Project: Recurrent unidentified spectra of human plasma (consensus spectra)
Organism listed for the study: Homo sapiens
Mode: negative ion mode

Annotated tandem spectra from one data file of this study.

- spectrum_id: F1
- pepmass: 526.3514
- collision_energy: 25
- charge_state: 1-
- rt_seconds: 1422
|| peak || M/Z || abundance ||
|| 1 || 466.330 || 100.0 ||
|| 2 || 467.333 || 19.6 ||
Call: The ion is C25H53NO8P-. Another ion of the same compound would help confirm this. Confidence 0.93.
Peak formulas, by exact mass: 466.330: C23H49NO6P- (C2H4O2 lost)

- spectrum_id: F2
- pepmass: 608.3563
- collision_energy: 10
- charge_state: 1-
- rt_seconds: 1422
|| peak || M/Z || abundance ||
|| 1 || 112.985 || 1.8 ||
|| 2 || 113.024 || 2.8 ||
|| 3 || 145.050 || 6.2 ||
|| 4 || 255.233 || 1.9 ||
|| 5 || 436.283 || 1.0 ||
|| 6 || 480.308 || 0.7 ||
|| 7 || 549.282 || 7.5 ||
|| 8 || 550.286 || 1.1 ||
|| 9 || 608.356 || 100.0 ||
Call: The ion is C29H55NO10P-. Likely class: Glycerophospholipids. Confidence 1.00.
Peak formulas, by exact mass: 608.356: C29H55NO10P- precursor | 549.282: C26H46O10P- (C3H9N lost) | 480.308: C23H47NO7P- | 436.283: C21H43NO6P- | 255.233: C16H31O2- | 145.050: C6H9O4- | 113.024: C5H5O3-

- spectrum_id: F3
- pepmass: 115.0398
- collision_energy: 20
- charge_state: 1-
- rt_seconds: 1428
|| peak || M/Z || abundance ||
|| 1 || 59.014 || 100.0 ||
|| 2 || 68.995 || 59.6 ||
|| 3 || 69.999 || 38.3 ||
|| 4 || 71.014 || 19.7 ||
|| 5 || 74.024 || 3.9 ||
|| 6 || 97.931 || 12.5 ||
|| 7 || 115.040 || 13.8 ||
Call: Likely formula C5H8O3 ([M-H]-, ion C5H7O3-). Confidence 0.94.
Ranked candidates for C5H8O3 [M-H]-: Acetoxyacetone, CC(=O)COC(C)=O: 27% | Hydroxyethyl acrylate, C=CC(=O)OCCO: 11% | 5-oxopentanoate, O=CCCCC(=O)O: 3% | none of these: 59%
Peak formulas, by exact mass: 115.040: C5H7O3- precursor | 71.014: C3H3O2- (C2H4O lost) | 59.014: C2H3O2- (C3H4O lost)

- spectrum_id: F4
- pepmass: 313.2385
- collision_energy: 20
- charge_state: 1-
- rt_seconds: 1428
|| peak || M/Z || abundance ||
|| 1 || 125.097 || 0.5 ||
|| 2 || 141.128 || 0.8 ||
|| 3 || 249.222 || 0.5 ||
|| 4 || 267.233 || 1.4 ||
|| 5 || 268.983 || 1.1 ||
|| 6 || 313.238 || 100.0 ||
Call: The ion is C18H33O4-. Confidence 1.00.
Peak formulas, by exact mass: 313.238: C18H33O4- precursor | 267.233: C17H31O2- (CH2O2 lost) | 249.222: C17H29O- (CH2O2 + H2O lost) | 141.128: C9H17O- | 125.097: C8H13O-

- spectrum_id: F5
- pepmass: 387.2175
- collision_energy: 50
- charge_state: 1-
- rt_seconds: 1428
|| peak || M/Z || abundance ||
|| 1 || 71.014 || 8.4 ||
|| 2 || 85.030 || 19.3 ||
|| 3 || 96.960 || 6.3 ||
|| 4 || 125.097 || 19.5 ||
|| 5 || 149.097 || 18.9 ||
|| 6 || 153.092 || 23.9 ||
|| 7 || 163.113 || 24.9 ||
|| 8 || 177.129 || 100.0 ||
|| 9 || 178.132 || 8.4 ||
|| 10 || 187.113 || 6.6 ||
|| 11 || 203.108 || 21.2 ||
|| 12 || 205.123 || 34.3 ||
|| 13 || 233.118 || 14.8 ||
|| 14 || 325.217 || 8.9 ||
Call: Best ion formula, uncertain: C23H31O5-. Confidence 0.81.
Peak formulas, by exact mass: 325.217: C22H29O2- (CH2O3 lost) | 233.118: C14H17O3- | 205.123: C13H17O2- | 203.108: C13H15O2- | 187.113: C13H15O- | 177.129: C12H17O- | 163.113: C11H15O- | 153.092: C9H13O2- | 149.097: C10H13O- | 125.097: C8H13O- | 85.030: C4H5O2- | 71.014: C3H3O2-

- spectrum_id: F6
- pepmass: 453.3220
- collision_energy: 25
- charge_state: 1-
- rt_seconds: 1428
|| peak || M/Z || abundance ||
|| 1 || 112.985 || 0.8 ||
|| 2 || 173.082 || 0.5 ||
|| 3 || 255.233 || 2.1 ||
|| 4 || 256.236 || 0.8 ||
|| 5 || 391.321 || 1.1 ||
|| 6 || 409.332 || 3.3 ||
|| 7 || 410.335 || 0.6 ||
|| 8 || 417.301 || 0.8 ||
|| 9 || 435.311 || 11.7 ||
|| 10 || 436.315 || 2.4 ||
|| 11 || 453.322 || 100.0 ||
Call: The ion is C26H45O6-. Confidence 1.00.
Peak formulas, by exact mass: 453.322: C26H45O6- precursor | 435.311: C26H43O5- (H2O lost) | 417.301: C26H41O4- (2 H2O lost) | 409.332: C25H45O4- (CO2 lost) | 391.321: C25H43O3- (CH2O3 lost) | 255.233: C16H31O2- | 173.082: C8H13O4-

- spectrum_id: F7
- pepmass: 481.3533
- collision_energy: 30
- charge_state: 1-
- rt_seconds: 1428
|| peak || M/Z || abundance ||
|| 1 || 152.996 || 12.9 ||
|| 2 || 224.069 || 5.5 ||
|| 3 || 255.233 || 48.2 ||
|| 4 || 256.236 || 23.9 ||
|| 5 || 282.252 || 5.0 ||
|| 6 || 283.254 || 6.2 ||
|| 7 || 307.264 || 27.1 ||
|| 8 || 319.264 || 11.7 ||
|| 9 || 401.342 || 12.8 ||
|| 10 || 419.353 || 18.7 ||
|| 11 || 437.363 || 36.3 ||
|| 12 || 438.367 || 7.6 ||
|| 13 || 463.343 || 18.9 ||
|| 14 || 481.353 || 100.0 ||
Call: Likely formula C28H50O6 ([M-H]-, ion C28H49O6-). Confidence 0.82.
Peak formulas, by exact mass: 481.353: C28H49O6- precursor | 463.343: C28H47O5- (H2O lost) | 437.363: C27H49O4- (CO2 lost) | 419.353: C27H47O3- (CH2O3 lost) | 401.342: C27H45O2- (CH4O4 lost) | 319.264: C21H35O2- | 307.264: C20H35O2- | 255.233: C16H31O2- | 224.069: C11H12O5-•

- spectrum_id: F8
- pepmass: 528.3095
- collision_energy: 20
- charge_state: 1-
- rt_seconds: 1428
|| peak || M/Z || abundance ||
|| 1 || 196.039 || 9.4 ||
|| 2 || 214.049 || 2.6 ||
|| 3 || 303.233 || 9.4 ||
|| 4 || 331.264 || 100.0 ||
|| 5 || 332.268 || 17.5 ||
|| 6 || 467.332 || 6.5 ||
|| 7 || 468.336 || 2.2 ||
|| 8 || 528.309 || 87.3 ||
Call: Lipid: LPE 22:4 (C27H48NO7P, [M-H]-).
Peak formulas, by exact mass: 528.309: C27H47NO7P- precursor | 331.264: C22H35O2- | 303.233: C20H31O2- | 196.039: C5H11NO5P-

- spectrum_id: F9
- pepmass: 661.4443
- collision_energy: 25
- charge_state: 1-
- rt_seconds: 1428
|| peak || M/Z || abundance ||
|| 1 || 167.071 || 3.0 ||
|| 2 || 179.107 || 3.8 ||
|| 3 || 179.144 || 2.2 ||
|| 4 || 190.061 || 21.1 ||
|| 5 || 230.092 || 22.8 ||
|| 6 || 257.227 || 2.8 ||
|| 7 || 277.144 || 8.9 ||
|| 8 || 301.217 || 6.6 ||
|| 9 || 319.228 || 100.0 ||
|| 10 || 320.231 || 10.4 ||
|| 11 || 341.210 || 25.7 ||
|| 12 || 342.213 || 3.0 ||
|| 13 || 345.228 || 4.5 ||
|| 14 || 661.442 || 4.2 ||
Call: The ion is C40H62NaO6-. Another ion of the same compound would help confirm this. Confidence 0.95.
Peak formulas, by exact mass: 661.442: C40H62NaO6- precursor | 345.228: C18H33O6- | 341.210: C20H30NaO3- | 319.228: C20H31O3- | 301.217: C20H29O2- | 277.144: C16H21O4- | 230.092: C12H15NaO3-• | 190.061: C9H11NaO3-•

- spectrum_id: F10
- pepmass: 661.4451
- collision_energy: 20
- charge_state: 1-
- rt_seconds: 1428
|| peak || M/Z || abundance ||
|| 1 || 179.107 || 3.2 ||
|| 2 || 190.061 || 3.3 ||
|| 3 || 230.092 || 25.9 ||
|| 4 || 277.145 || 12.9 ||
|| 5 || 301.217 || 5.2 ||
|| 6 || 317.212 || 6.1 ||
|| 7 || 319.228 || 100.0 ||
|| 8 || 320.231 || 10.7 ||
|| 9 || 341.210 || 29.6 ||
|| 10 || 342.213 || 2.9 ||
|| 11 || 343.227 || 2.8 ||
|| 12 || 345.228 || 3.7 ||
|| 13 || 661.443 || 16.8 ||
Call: The ion is C40H62NaO6-. Another ion of the same compound would help confirm this. Confidence 0.94.
Peak formulas, by exact mass: 661.443: C40H62NaO6- precursor | 341.210: C20H30NaO3- | 319.228: C20H31O3- | 317.212: C20H29O3- | 301.217: C20H29O2- | 277.145: C16H21O4- | 230.092: C12H15NaO3-•

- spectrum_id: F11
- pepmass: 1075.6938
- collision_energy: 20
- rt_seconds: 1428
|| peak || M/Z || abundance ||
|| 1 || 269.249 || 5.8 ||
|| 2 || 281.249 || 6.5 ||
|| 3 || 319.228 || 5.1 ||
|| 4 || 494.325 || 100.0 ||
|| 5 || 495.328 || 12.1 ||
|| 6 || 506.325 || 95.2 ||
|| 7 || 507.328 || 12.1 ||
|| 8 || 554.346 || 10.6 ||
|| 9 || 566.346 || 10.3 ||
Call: No confident match or formula.

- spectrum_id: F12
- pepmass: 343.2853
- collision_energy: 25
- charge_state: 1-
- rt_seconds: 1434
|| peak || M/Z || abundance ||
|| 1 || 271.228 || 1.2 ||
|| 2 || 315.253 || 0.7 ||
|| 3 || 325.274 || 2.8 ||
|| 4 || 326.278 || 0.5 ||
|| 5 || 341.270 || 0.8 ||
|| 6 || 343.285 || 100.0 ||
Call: Likely formula C20H40O4 ([M-H]-, ion C20H39O4-). Confidence 0.83.
Ranked candidates for C20H40O4 [M-H]-: 10,20-Dihydroxyeicosanoic acid, O=C(O)CCCCCCCCC(O)CCCCCCCCCCO: 18% | 11,12-dihydroxy arachidic acid, CCCCCCCCC(O)C(O)CCCCCCCCCC(=O)O: 5% | none of these: 77%
Peak formulas, by exact mass: 343.285: C20H39O4- precursor | 325.274: C20H37O3- (H2O lost) | 315.253: C18H35O4- (C2H4 lost) | 271.228: C16H31O3- (C4H8O lost)

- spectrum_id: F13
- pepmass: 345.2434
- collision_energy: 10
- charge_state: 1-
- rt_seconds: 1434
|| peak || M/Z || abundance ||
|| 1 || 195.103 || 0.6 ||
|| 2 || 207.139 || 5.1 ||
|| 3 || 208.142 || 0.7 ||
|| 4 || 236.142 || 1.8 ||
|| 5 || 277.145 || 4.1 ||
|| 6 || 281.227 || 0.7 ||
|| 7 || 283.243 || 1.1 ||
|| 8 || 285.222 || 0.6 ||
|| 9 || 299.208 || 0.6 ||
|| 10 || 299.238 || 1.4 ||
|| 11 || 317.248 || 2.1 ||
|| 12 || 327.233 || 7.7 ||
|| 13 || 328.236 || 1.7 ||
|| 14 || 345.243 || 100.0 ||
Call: The ion is C22H33O3-. Confidence 0.99.
Peak formulas, by exact mass: 345.243: C22H33O3- precursor | 327.233: C22H31O2- (H2O lost) | 317.248: C21H33O2- (CO lost) | 299.238: C21H31O- (CH2O2 lost) | 285.222: C20H29O- (C2H4O2 lost) | 283.243: C21H31- (CH2O3 lost) | 281.227: C21H29- (CH2O2 + H2O lost) | 236.142: C14H20O3-• | 207.139: C13H19O2- | 195.103: C11H15O3-

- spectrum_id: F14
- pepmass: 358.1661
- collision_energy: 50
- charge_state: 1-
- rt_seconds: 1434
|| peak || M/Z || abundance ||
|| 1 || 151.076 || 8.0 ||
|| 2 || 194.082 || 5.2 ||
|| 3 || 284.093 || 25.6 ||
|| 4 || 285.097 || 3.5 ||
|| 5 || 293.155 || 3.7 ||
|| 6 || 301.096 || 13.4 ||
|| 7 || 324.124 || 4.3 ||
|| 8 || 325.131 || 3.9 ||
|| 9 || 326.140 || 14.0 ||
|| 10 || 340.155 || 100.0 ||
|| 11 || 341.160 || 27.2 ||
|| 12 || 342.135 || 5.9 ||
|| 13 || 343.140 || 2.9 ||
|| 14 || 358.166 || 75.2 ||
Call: Likely formula C20H25NO5 ([M-H]-, ion C20H24NO5-). Confidence 0.98.
Peak formulas, by exact mass: 358.166: C20H24NO5- precursor | 342.135: C19H20NO5- (CH4 lost) | 340.155: C20H22NO4- (H2O lost) | 326.140: C19H20NO4- (CH4O lost) | 324.124: C19H18NO4- (CH6O lost) | 301.096: C16H15NO5-• | 284.093: C16H14NO4- (C4H10O lost) | 194.082: C10H12NO3- | 151.076: C9H11O2-

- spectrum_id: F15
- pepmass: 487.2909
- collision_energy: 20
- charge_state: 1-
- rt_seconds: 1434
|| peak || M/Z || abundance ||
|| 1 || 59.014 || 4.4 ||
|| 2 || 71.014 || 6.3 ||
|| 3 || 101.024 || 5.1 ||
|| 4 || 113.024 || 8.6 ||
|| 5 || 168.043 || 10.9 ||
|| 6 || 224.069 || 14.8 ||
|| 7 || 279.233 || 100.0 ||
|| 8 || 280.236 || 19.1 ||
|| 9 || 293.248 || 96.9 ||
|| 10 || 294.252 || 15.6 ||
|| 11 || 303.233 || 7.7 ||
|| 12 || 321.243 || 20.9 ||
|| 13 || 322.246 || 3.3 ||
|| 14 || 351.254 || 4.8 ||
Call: Likely formula C24H42O7 ([M+HCOO]-, ion C25H43O9-). Confidence 0.95.
Peak formulas, by exact mass: 351.254: C21H35O4- | 321.243: C20H33O3- | 303.233: C20H31O2- | 293.248: C19H33O2- | 279.233: C18H31O2- | 224.069: C11H12O5-• | 168.043: C8H8O4-• | 113.024: C5H5O3- | 101.024: C4H5O3- | 71.014: C3H3O2- | 59.014: C2H3O2-

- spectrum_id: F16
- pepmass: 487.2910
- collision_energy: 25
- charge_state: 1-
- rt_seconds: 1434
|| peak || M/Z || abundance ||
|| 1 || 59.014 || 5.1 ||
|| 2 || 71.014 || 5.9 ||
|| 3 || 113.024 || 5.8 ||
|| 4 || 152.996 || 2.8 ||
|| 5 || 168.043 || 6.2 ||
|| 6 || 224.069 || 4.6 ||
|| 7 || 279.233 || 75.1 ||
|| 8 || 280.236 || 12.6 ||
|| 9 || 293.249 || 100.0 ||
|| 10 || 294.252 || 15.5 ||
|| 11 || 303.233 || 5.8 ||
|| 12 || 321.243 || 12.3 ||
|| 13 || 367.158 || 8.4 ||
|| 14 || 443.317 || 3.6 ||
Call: Likely formula C24H42O7 ([M+HCOO]-, ion C25H43O9-). Confidence 0.95.
Peak formulas, by exact mass: 321.243: C20H33O3- | 303.233: C20H31O2- | 293.249: C19H33O2- | 279.233: C18H31O2- | 113.024: C5H5O3- | 71.014: C3H3O2- | 59.014: C2H3O2-

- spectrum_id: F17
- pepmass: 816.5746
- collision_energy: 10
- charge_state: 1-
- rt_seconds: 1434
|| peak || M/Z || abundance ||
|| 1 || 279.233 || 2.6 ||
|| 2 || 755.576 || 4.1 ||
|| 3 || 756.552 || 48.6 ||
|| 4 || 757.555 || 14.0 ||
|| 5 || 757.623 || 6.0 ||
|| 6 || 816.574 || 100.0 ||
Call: Best ion formula, uncertain: C44H83NO10P-.
Peak formulas, by exact mass: 816.574: C44H83NO10P- precursor | 756.552: C42H79NO8P- (C2H4O2 lost) | 279.233: C18H31O2-

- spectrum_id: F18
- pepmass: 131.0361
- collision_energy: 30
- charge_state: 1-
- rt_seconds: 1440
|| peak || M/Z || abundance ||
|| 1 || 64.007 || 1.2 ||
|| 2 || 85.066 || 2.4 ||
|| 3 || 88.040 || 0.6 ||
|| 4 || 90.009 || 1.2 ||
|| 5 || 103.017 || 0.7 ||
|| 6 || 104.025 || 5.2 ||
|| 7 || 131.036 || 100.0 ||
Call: The ion is C6H3N4-. Confidence 1.00.
Peak formulas, by exact mass: 131.036: C6H3N4- precursor | 90.009: C4N3- (C2H3N lost) | 64.007: C3N2-•

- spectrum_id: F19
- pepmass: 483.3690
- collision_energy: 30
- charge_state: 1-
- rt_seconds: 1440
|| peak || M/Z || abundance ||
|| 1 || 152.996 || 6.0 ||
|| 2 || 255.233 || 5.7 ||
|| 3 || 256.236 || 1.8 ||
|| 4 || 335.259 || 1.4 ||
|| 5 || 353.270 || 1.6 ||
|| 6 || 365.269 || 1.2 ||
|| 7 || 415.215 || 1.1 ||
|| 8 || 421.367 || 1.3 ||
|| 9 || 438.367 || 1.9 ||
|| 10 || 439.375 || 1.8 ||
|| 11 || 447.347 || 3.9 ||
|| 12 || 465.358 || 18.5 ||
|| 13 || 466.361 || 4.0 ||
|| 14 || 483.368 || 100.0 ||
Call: The ion is C28H51O6-. Confidence 0.90.
Peak formulas, by exact mass: 483.368: C28H51O6- precursor | 465.358: C28H49O5- (H2O lost) | 447.347: C28H47O4- (2 H2O lost) | 421.367: C27H49O3- (CH2O3 lost) | 365.269: C22H37O4- | 353.270: C21H37O4- | 335.259: C21H35O3- | 255.233: C16H31O2-

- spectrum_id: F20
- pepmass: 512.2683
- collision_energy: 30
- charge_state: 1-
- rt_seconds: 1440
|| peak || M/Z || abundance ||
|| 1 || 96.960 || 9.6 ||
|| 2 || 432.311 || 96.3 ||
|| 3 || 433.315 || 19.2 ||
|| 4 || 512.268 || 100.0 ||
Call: Sulfoglycolithocholic acid, CC(CCC(=O)NCC(=O)O)C1CCC2C3CCC4CC(OS(=O)(=O)O)CCC4(C)C3CCC12C; C26H43NO7S, [M-H]-. No standard was run. Likely class: Steroids and steroid derivatives. Confidence 0.91.
Ranked candidates for C26H43NO7S [M-H]-: Sulfoglycolithocholic acid, CC(CCC(=O)NCC(=O)O)C1CCC2C3CCC4CC(OS(=O)(=O)O)CCC4(C)C3CCC12C: 91% | none of these: 9%
Peak formulas, by exact mass: 512.268: C26H42NO7S- precursor | 432.311: C26H42NO4- (SO3 lost) | 96.960: HO4S- hydrogen sulfate
